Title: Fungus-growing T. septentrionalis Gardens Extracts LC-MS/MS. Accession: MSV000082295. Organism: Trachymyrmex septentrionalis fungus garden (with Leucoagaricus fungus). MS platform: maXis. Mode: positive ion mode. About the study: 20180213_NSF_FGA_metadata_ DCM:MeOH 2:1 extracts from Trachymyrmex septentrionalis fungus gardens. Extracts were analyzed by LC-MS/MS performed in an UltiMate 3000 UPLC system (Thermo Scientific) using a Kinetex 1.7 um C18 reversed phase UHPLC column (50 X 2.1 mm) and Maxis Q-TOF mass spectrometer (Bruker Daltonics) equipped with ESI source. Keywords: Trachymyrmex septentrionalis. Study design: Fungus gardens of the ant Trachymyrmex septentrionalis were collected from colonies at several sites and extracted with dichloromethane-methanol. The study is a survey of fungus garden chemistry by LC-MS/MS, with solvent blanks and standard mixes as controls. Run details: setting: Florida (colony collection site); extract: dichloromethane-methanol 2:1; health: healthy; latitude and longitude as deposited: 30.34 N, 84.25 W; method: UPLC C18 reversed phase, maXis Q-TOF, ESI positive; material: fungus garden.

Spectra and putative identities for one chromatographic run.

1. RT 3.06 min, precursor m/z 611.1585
- 218.1134 [16%]
- 287.0561 [100%] C15H11O6+
- 288.0600 [19%]
- 293.0868 [11%] C11H17O9+
- 352.1922 [11%]
- 387.1377 [12%]
- 391.1228 [12%] C16H23O11+
- 396.0470 [11%]
- 436.6566 [9%]
- 462.9663 [9%]
- 507.2051 [9%]
- 554.1585 [10%]
- 565.1576 [12%] C26H29O14+ (CH2O2 lost)
- 576.0720 [11%]
Result: Ion formula C27H31O16+; adduct and structure open.

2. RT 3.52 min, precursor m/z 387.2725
- 178.1186 [29%]
- 179.1223 [4%]
- 205.1302 [100%] C10H18N2NaO+ (C10H18N2O lost)
- 206.1345 [11%]
Result: Ion formula C20H36N4NaO2+; adduct and structure open.

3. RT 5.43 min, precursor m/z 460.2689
- 107.0854 [13%] C8H11+
- 119.0851 [100%] C9H11+
- 119.1225 [24%]
- 131.0830 [14%]
- 133.0625 [12%]
- 133.1019 [9%] C10H13+
- 135.0796 [59%] C9H11O+
- 137.0891 [9%]
- 143.0876 [9%]
- 191.1479 [13%]
- 213.1171 [9%]
- 245.1496 [15%]
- 305.2183 [9%]
- 313.1860 [9%]
Result: Ion formula C26H38NO6+; adduct and structure open.

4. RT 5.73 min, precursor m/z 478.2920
- 121.0941 [12%]
- 125.0935 [11%]
- 127.1099 [12%]
- 137.1257 [10%]
- 151.1470 [10%] C11H19+
- 161.1350 [14%]
- 165.0938 [10%]
- 214.1634 [10%]
- 247.2062 [11%] C17H27O+
- 249.0826 [11%]
- 263.2408 [13%]
- 337.2756 [100%] C21H37O3+ (C2H8NO4P lost)
- 338.2704 [45%] C20H36NO3+ (C3H9O4P lost)
- 421.1080 [13%]
Result: Fragments are those of a lysophosphatidylethanolamine. Mass fits LPE 18:2, C23H44NO7P, as [M+H]+.

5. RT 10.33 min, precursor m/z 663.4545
- 327.0766 [3%] C18H16O4P+
- 383.1383 [18%] C22H24O4P+
- 439.2008 [27%] C26H32O4P+
- 440.1957 [7%]
- 495.2662 [100%] C30H40O4P+ (C12H24 lost)
- 496.2680 [33%]
- 497.2684 [6%]
- 551.3263 [41%] C34H48O4P+ (C8H16 lost)
- 552.3364 [23%] C34H49O4P+•
- 553.3465 [4%]
- 607.3879 [38%] C38H56O4P+ (C4H8 lost)
- 608.3971 [14%] C38H57O4P+•
- 609.3953 [3%]
- 663.4492 [9%] precursor
Result: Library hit: Tris(2,4-di-tert-butylphenyl)phosphate; C42H63O4P; [M+H]+; CC(C)(C)c1ccc(OP(=O)(Oc2ccc(C(C)(C)C)cc2C(C)(C)C)Oc2ccc(C(C)(C)C)cc2C(C)(C)C)c(C(C)(C)C)c1.

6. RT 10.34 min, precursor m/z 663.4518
- 383.1401 [8%] C22H24O4P+
- 439.2041 [33%] C26H32O4P+
- 440.2063 [9%]
- 495.2666 [100%] C30H40O4P+ (C12H24 lost)
- 496.2696 [32%]
- 497.2773 [6%]
- 551.3276 [48%] C34H48O4P+ (C8H16 lost)
- 552.3301 [17%]
- 553.3375 [3%]
- 607.3892 [24%] C38H56O4P+ (C4H8 lost)
- 608.3907 [9%]
- 663.4452 [7%]
Result: Tris(2,4-di-tert-butylphenyl)phosphate, C42H63O4P, [M+H]+, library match (level 2). SMILES CC(C)(C)c1ccc(OP(=O)(Oc2ccc(C(C)(C)C)cc2C(C)(C)C)Oc2ccc(C(C)(C)C)cc2C(C)(C)C)c(C(C)(C)C)c1
